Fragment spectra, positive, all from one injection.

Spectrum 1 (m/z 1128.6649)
144.1037(50)
154.1249(9)
172.0966(40) "C8H14NO3+"
172.1331(96) "C9H18NO2+"
173.1381(4)
182.1200(10)
200.1280(46) "C10H18NO3+"
201.1345(4) "C8H17N4O2+"
272.1486(41) "C13H22NO5+"
325.2114(14) "C17H29N2O4+"
343.2226(100) "C17H31N2O5+"
344.2258(18)
371.2174(29) "C18H31N2O6+"
514.3234(9)
542.3508(8)
713.4440(8)
1083.6699(5)
1084.6534(4)
Best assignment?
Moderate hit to valinomycin, CC1OC(=O)C(C(C)C)NC(=O)C(C(C)C)OC(=O)C(C(C)C)NC(=O)C(C)OC(=O)C(C(C)C)NC(=O)C(C(C)C)OC(=O)C(C(C)C)NC(=O)C(C)OC(=O)C(C(C)C)NC(=O)C(C(C)C)OC(=O)C(C(C)C)NC1=O; C54H90N6O18 as [M+NH4]+. The formula is firmer than the structure. Eluted at 4.4 min.

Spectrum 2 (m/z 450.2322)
81.0711(3)
83.0866(3)
85.1027(3)
87.0453(4)
89.0607(3)
95.0866(4)
109.1019(5) "C8H13+"
111.0442(13) "C6H7O2+"
127.0769(3)
155.0702(100) "C8H11O3+"
156.0758(9)
173.0806(25) "C8H13O4+"
217.1074(17) "C10H17O5+"
389.1375(3)
389.1866(13)
433.2066(81) "C20H33O10+ (NH3 lost)"
434.2091(23)
435.2167(3)
Annotation?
Ion C20H36NO10+, likely [M+NH4]+ of C20H32O10; structure open. Eluted at 5.3 min.
Ranked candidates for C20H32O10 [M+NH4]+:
- 1,4,7,14,17,20-hexaoxacyclohexacosane-8,13,21,26-tetrone, O=C1CCCCC(=O)OCCOCCOC(=O)CCCCC(=O)OCCOCCO1 (0.55)
- other (0.45)

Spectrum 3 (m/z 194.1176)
75.0029(1)
87.0453(9)
89.0612(9)
98.1269(2)
107.0501(3) "C7H7O+ (C4H9NO lost)"
119.0864(2)
122.1328(2)
133.0869(2)
135.0440(51) "C8H7O2+ (C3H9N lost)"
136.0490(7)
136.0883(2)
194.1173(100) "precursor"
Which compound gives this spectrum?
The ion is C11H16NO2+. Eluted at 5.9 min.

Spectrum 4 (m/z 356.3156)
81.0704(9) "C6H9+"
83.0860(8) "C6H11+"
86.0969(100) "C5H12N+"
87.1003(6)
95.0859(15) "C7H11+"
97.1016(9) "C7H13+"
109.1014(7) "C8H13+"
111.1182(6)
123.1183(5)
132.1019(80) "C6H14NO2+"
133.1059(7)
135.1185(4)
297.2841(5)
317.2104(5)
321.2837(12)
321.3203(7)
338.3411(15)
339.3461(6)
What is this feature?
Ion C21H42NO3+, likely [M+H]+ of C21H41NO3; structure open. Eluted at 4.1 min.

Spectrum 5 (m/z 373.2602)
81.0340(57) "C5H5O+"
81.0704(92) "C6H9+"
83.0861(48) "C6H11+"
85.0289(44) "C4H5O2+"
85.1017(38) "C6H13+"
95.0859(100) "C7H11+"
97.0298(55)
97.1016(96) "C7H13+"
99.0445(20) "C5H7O2+"
109.0286(57) "C6H5O2+"
109.1014(48) "C8H13+"
111.1171(54) "C8H15+"
123.1183(47)
127.0390(70) "C6H7O3+"
137.1342(35)
145.0494(19) "C6H9O4+"
355.2468(51) "C20H35O5+ (H2O lost)"
356.2504(17)
Annotation?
The ion is C20H37O6+. Eluted at 5.5 min.

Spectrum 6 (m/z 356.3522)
81.0704(31) "C6H9+"
83.0861(42) "C6H11+"
86.0969(100) "C5H12N+"
95.0860(36) "C7H11+"
97.1016(44) "C7H13+"
109.1015(24) "C8H13+"
111.1171(26) "C8H15+"
114.0915(15) "C6H12NO+"
121.1014(17) "C9H13+"
123.1168(18) "C9H15+"
132.1019(84) "C6H14NO2+"
135.1184(23)
149.1324(16) "C11H17+"
303.3037(23) "C22H39+ (2 H2O + NH3 lost)"
321.2828(19)
321.3203(27)
338.3412(97) "C22H44NO+ (H2O lost)"
339.3452(36)
Which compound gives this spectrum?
Ion C22H46NO2+, likely [M+H]+ of C22H45NO2; structure open. Eluted at 4.1 min.

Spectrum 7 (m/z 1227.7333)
126.1278(65) "C8H16N+"
144.1018(42) "C7H14NO2+"
154.1225(28) "C9H16NO+"
172.0967(29) "C8H14NO3+"
172.1330(100) "C9H18NO2+"
173.1369(9)
182.1174(22) "C10H16NO2+"
200.1279(46) "C10H18NO3+"
271.2014(13) "C14H27N2O3+"
272.1487(24) "C13H22NO5+"
325.2169(15) "C22H29O2+"
325.2528(6)
343.2222(76) "C17H31N2O5+"
344.2266(14)
371.2162(20)
442.2919(18)
496.3400(12)
514.3102(8) "C37H40NO+"
What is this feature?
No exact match. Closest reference: valinomycin, CC1OC(=O)C(C(C)C)NC(=O)C(C(C)C)OC(=O)C(C(C)C)NC(=O)C(C)OC(=O)C(C(C)C)NC(=O)C(C(C)C)OC(=O)C(C(C)C)NC(=O)C(C)OC(=O)C(C(C)C)NC(=O)C(C(C)C)OC(=O)C(C(C)C)NC1=O ([M+NH4]+ 1128.6650), shifted by +99.0684 (+C5H9NO). Likely C59H99N7O19, observed as [M+NH4]+. The scaffold is a hypothesis. Eluted at 5.1 min.

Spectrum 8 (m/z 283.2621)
81.0704(74) "C6H9+"
83.0861(65) "C6H11+"
85.0653(34) "C5H9O+"
85.1017(23) "C6H13+"
95.0859(100) "C7H11+"
97.1016(68) "C7H13+"
99.0810(19) "C6H11O+"
107.0858(23) "C8H11+"
109.1015(76) "C8H13+"
111.1171(24) "C8H15+"
121.1012(29) "C9H13+"
123.1169(42) "C9H15+"
135.1168(26) "C10H15+"
137.1325(25) "C10H17+"
149.1324(25) "C11H17+"
163.1501(18)
242.2515(35)
247.2420(24) "C18H31+ (2 H2O lost)"
What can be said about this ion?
[M+H]+ of C18H34O2. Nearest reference: FA 18:1; the fit is partial. Eluted at 3.9 min.

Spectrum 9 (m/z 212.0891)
81.0712(4)
83.0861(5) "C6H11+"
86.0613(5)
86.0977(4)
88.0762(8) "C4H10NO+"
91.0547(11) "C7H7+"
95.0869(4)
97.1018(4) "C7H13+"
109.1027(3)
121.1028(2)
130.0863(100) "C6H12NO2+ (C2H3NaO2 lost)"
131.0898(8)
145.0443(2)
212.0890(18) "precursor"
Which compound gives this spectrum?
Ion C8H15NNaO4+, likely [M+Na]+ of C8H15NO4; structure open. Eluted at 4.4 min.
Ranked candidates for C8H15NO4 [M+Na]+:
- CC(=O)OCCN(CCO)C(C)=O (in silico) (0.20)
- 2-(2-acetyloxyethylamino)ethyl acetate, CC(=O)OCCNCCOC(C)=O (0.04)
- other (0.76)

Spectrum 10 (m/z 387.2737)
81.0340(54) "C5H5O+"
81.0704(76) "C6H9+"
83.0860(45) "C6H11+"
85.0289(31) "C4H5O2+"
85.1017(21) "C6H13+"
95.0859(100) "C7H11+"
97.0288(46) "C5H5O2+"
97.1015(56) "C7H13+"
99.0443(16) "C5H7O2+"
109.0286(51) "C6H5O2+"
109.1014(55) "C8H13+"
111.1171(42) "C8H15+"
123.1169(39) "C9H15+"
125.1325(18) "C9H17+"
127.0390(56) "C6H7O3+"
137.1324(28) "C10H17+"
145.0493(16) "C6H9O4+"
369.2634(48) "C21H37O5+ (H2O lost)"
Annotation?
The ion is C21H39O6+. Eluted at 5.6 min.

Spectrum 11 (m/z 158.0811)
86.0605(35) "C4H8NO+ (C3H4O2 lost)"
87.0445(3) "C4H7O2+ (C3H5NO lost)"
87.0638(2)
90.9771(8)
102.0916(1)
112.0759(7) "C6H10NO+ (CH2O2 lost)"
117.9595(1)
130.0862(1)
158.0811(100) "precursor"
Which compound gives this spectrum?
The ion is C7H12NO3+. Eluted at 4.4 min.

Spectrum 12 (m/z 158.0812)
86.0605(35) "C4H8NO+ (C3H4O2 lost)"
87.0445(2) "C4H7O2+ (C3H5NO lost)"
87.0639(2)
90.9771(13)
102.0916(1)
112.0759(7) "C6H10NO+ (CH2O2 lost)"
130.0863(1)
158.0811(100) "precursor"
What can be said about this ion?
The ion is C7H12NO3+. Eluted at 4.9 min.

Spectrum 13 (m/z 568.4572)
81.0704(13) "C6H9+"
84.0812(7) "C5H10N+"
95.0858(4)
102.0916(35) "C5H12NO+"
103.0947(2)
123.1169(37) "C9H15+"
124.1202(4)
128.1072(2)
311.2938(56) "C20H39O2+"
312.2969(14)
328.3212(2)
368.3517(100) "C23H46NO2+"
369.3549(30)
370.3577(2)
394.3679(4) "C25H48NO2+"
568.4564(52) "precursor"
Annotation?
Ion C33H62NO6+, likely [M+H]+ of C33H61NO6; structure open. Eluted at 4.2 min.
Ranked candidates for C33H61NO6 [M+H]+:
- CCCCCCCCCCCCCCCCCC(=O)OCCN1C(C)(C)CC(OC(=O)CCC(=O)O)CC1(C)C (in silico) (0.22)
- other (0.78)

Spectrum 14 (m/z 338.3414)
81.0705(55) "C6H9+"
83.0861(86) "C6H11+"
95.0859(67) "C7H11+"
97.0653(23) "C6H9O+"
97.1016(82) "C7H13+"
100.0760(25) "C5H10NO+"
107.0858(26) "C8H11+"
109.1015(47) "C8H13+"
111.0807(24) "C7H11O+"
111.1171(40) "C8H15+"
114.0917(24) "C6H12NO+"
121.1014(34) "C9H13+"
135.1168(48) "C10H15+"
149.1324(35) "C11H17+"
303.3035(39) "C22H39+ (H2O + NH3 lost)"
321.2830(32)
321.3204(37)
338.3415(100) "precursor"
Annotation?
The ion is C22H44NO+. Eluted at 4.1 min.

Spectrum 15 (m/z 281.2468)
81.0704(82) "C6H9+"
83.0861(56) "C6H11+"
87.0445(19) "C4H7O2+"
95.0859(100) "C7H11+"
97.1016(57) "C7H13+"
101.0601(18) "C5H9O2+"
107.0860(24) "C8H11+"
109.1015(71) "C8H13+"
111.1172(22) "C8H15+"
121.1012(34) "C9H13+"
123.1170(40) "C9H15+"
135.1169(26) "C10H15+"
137.1324(18) "C10H17+"
149.1323(23) "C11H17+"
163.1479(17) "C12H19+"
172.0967(31)
242.2485(19)
245.2260(21) "C18H29+ (2 H2O lost)"
Which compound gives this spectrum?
The ion is C18H33O2+. Eluted at 3.9 min.

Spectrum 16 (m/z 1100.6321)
144.1018(100) "C7H14NO2+"
145.1052(7)
154.1225(12) "C9H16NO+"
172.0967(61) "C8H14NO3+"
172.1329(63) "C9H18NO2+"
182.1173(10) "C10H16NO2+"
200.1279(27) "C10H18NO3+"
244.1176(13) "C11H18NO5+"
272.1488(23) "C13H22NO5+"
315.1910(48) "C15H27N2O5+"
316.1941(8)
325.2115(8) "C17H29N2O4+"
343.1849(13)
343.2221(65) "C17H31N2O5+"
344.2255(12)
371.2171(19) "C18H31N2O6+"
514.3133(14)
1055.6127(8) "C51H87N6O17+ (CH3NO lost)"
Which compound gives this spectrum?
Ion C52H90N7O18+, likely [M+NH4]+ of C52H86N6O18; structure open. Eluted at 5.3 min.
Ranked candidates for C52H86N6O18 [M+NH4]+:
- Streptodepsipeptide P11B, CC1OC(=O)C(C(C)C)NC(=O)C(C)OC(=O)C(C(C)C)NC(=O)C(C(C)C)OC(=O)C(C(C)C)NC(=O)C(C)OC(=O)C(C(C)C)NC(=O)C(C(C)C)OC(=O)C(C(C)C)NC(=O)C(C)OC(=O)C(C(C)C)NC1=O (0.13)
- other (0.87)

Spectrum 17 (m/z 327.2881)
81.0705(78) "C6H9+"
83.0861(82) "C6H11+"
85.0661(20)
85.1025(24)
90.9781(18)
95.0860(100) "C7H11+"
97.1016(77) "C7H13+"
99.0818(19)
107.0871(20)
109.1015(75) "C8H13+"
111.1171(38) "C8H15+"
121.1015(30) "C9H13+"
123.1171(49) "C9H15+"
135.1169(26) "C10H15+"
137.1339(17)
265.2564(16)
291.2729(21)
309.2828(17)
Identity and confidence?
The ion is C20H39O3+. Eluted at 4.1 min.

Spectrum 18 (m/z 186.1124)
86.0605(3)
87.0446(72) "C4H7O2+ (C5H9NO lost)"
88.0220(4)
88.0478(4)
100.0760(4)
101.0601(100) "C5H9O2+ (C4H7NO lost)"
102.0633(6)
118.9675(3)
119.9753(3)
186.1124(44) "precursor"
Annotation?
The ion is C9H16NO3+. Eluted at 4.0 min.

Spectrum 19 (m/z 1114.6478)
130.0862(14) "C6H12NO2+"
144.1018(45) "C7H14NO2+"
154.1225(18) "C9H16NO+"
158.0810(12) "C7H12NO3+"
172.0968(32) "C8H14NO3+"
172.1330(100) "C9H18NO2+"
173.1365(9)
182.1174(15) "C10H16NO2+"
200.1279(38) "C10H18NO3+"
258.1334(10) "C12H20NO5+"
272.1489(27) "C13H22NO5+"
329.2066(40) "C16H29N2O5+"
343.2223(62) "C17H31N2O5+"
344.2253(11)
357.2012(12) "C17H29N2O6+"
371.2172(17) "C18H31N2O6+"
500.2961(10)
1069.6266(9) "C52H89N6O17+ (CH3NO lost)"
Annotation?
Level 3: related to the [M+NH4]+ ion of valinomycin, CC1OC(=O)C(C(C)C)NC(=O)C(C(C)C)OC(=O)C(C(C)C)NC(=O)C(C)OC(=O)C(C(C)C)NC(=O)C(C(C)C)OC(=O)C(C(C)C)NC(=O)C(C)OC(=O)C(C(C)C)NC(=O)C(C(C)C)OC(=O)C(C(C)C)NC1=O, with -CH2 (-14.0157 Da). Ion C53H92N7O18+, neutral C53H88N6O18. Most simply one CH2 fewer (demethylated form or lower homolog), position undetermined. The formula is firmer than the structure. Eluted at 5.5 min.

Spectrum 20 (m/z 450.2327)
83.0503(7)
89.0609(3)
90.9779(9)
95.0863(5) "C7H11+"
111.0455(12)
129.0551(4)
155.0701(100) "C8H11O3+"
156.0735(12)
173.0830(20) "C11H11NO+•"
184.8895(3)
217.1103(19) "C13H15NO2+•"
315.1946(8)
315.2329(7)
345.1977(3)
389.1814(13) "C18H29O9+ (C2H7NO lost)"
433.2060(85) "C20H33O10+ (NH3 lost)"
434.2094(24)
435.2142(3)
Which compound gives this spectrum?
Ion C20H36NO10+, likely [M+NH4]+ of C20H32O10; structure open. Eluted at 4.7 min.
Ranked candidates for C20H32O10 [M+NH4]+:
- 1,4,7,14,17,20-hexaoxacyclohexacosane-8,13,21,26-tetrone, O=C1CCCCC(=O)OCCOCCOC(=O)CCCCC(=O)OCCOCCO1 (0.55)
- other (0.45)

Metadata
Species: Rothia sp.
Acquired on: Q-Exactive
Preparation in this study: Methanol extracts of Rothia isolates analysed by non-targeted LC-MS/MS on a Q-Exactive.
Run details: extract: methanol; strain: isolate 32
Study: Rothia Isolates
Tags: Metabolic profile, Rothia, Valinomycin, non-targeted LC-MS/MS
